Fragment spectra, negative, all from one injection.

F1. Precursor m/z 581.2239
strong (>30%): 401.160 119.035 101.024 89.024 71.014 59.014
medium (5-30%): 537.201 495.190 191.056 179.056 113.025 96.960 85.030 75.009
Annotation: Ion formula C28H37O13-; adduct and structure open. (p = 1.00). CE 27.5.
Annotated peaks: 495.190 = C24H31O11-; 401.160 = C22H25O7-; 191.056 = C7H11O6-; 179.056 = C6H11O6-; 119.035 = C4H7O4-; 113.025 = C5H5O3-; 101.024 = C4H5O3-; 89.024 = C3H5O3-; 85.030 = C4H5O2-; 75.009 = C2H3O3-; 71.014 = C3H3O2-; 59.014 = C2H3O2-

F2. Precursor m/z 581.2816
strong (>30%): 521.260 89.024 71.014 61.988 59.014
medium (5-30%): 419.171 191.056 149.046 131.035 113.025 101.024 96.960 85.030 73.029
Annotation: Ion formula C26H45O14-; adduct and structure open. (p = 0.99). CE 27.5.
Annotated peaks: 521.260 = C24H41O12-; 191.056 = C7H11O6-; 149.046 = C5H9O5-; 131.035 = C5H7O4-; 113.025 = C5H5O3-; 101.024 = C4H5O3-; 89.024 = C3H5O3-; 85.030 = C4H5O2-; 73.029 = C3H5O2-; 71.014 = C3H3O2-; 59.014 = C2H3O2-

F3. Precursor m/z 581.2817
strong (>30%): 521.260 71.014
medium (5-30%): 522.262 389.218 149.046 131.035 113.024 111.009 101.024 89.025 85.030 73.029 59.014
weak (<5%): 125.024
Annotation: Ion formula C26H45O14-; adduct and structure open. (p = 0.99). CE 27.5.
Annotated peaks: 521.260 = C24H41O12-; 389.218 = C19H33O8-; 149.046 = C5H9O5-; 131.035 = C5H7O4-; 125.024 = C6H5O3-; 113.024 = C5H5O3-; 111.009 = C5H3O3-; 101.024 = C4H5O3-; 89.025 = C3H5O3-; 85.030 = C4H5O2-; 73.029 = C3H5O2-; 71.014 = C3H3O2-; 59.014 = C2H3O2-

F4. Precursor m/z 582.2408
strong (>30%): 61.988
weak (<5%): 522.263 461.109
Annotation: No confident match or formula. CE 27.5.

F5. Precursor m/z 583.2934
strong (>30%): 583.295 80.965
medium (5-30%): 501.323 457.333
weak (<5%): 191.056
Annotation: Not annotated. CE 27.5.

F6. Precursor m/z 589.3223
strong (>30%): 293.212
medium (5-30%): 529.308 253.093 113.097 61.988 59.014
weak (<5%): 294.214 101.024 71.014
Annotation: Ion formula C29H49O12-; adduct and structure open. Class: Fatty Acyls. (p = 0.97). CE 27.5.
Annotated peaks: 293.212 = C18H29O3-; 253.093 = C9H17O8-; 113.097 = C7H13O-; 101.024 = C4H5O3-; 59.014 = C2H3O2-

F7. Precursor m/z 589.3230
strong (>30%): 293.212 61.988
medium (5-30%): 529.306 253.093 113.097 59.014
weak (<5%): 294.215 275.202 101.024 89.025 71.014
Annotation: Ion formula C29H49O12-; adduct and structure open. (p = 0.97). CE 27.5.
Annotated peaks: 293.212 = C18H29O3-; 275.202 = C18H27O2-; 253.093 = C9H17O8-; 113.097 = C7H13O-; 59.014 = C2H3O2-

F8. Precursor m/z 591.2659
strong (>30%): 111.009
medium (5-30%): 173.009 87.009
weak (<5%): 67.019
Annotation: Ion formula C27H43O14-; adduct and structure open. (p = 0.98). CE 27.5.
Annotated peaks: 173.009 = C6H5O6-; 111.009 = C5H3O3-; 87.009 = C3H3O3-

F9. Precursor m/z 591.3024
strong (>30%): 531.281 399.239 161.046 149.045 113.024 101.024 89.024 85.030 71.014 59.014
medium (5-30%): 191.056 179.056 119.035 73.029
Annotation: Ion formula C28H47O13-; adduct and structure open. (p = 0.99). CE 27.5.
Annotated peaks: 531.281 = C26H43O11-; 399.239 = C21H35O7-; 191.056 = C7H11O6-; 179.056 = C6H11O6-; 161.046 = C6H9O5-; 149.045 = C5H9O5-; 119.035 = C4H7O4-; 113.024 = C5H5O3-; 101.024 = C4H5O3-; 89.024 = C3H5O3-; 85.030 = C4H5O2-; 73.029 = C3H5O2-; 71.014 = C3H3O2-; 59.014 = C2H3O2-

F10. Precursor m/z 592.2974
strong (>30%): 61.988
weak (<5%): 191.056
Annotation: Formula only (level 4): ion C27H46NO13-; adduct uncertain. CE 27.5.

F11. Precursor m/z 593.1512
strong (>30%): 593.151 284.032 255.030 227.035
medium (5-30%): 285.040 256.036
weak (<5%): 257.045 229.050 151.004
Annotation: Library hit: kaempferol-3-O-rutinoside; C27H30O15; [M-H]-; CC1OC(OCC2OC(Oc3c(-c4ccc(O)cc4)oc4cc(O)cc(O)c4c3=O)C(O)C(O)C2O)C(O)C(O)C1O. The isomer Kaempferol-3-O-glucosyl(1-2)rhamnoside (CC1OC(Oc2c(-c3ccc(O)cc3)oc3cc(O)cc(O)c3c2=O)C(OC2OC(CO)C(O)C(O)C2O)C(O)C1O) fits about as well. (Flavonoids). CE 27.5.
Annotated peaks: 593.151 = C27H29O15- (precursor); 284.032 = C15H8O6-•; 257.045 = C14H9O5-; 229.050 = C13H9O4-; 227.035 = C13H7O4-

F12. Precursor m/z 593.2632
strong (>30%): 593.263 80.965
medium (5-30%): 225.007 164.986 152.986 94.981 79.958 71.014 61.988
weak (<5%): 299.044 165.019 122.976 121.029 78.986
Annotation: Ion formula C27H45O12S-; adduct and structure open. (p = 0.97). CE 27.5.
Annotated peaks: 593.263 = C27H45O12S- (precursor); 225.007 = C6H9O7S-; 165.019 = C8H5O4-; 164.986 = C4H5O5S-; 152.986 = C3H5O5S-; 122.976 = C2H3O4S-; 121.029 = C7H5O2-; 94.981 = CH3O3S-; 80.965 = HO3S-; 78.986 = CH3O2S-; 71.014 = C3H3O2-

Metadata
Source given for the study: Gardenia jasminoides
Mass spectrometer: Q Exactive
Title: Reference metabolome of Gardenia jasminoides, several tissues, redundant spectra removed
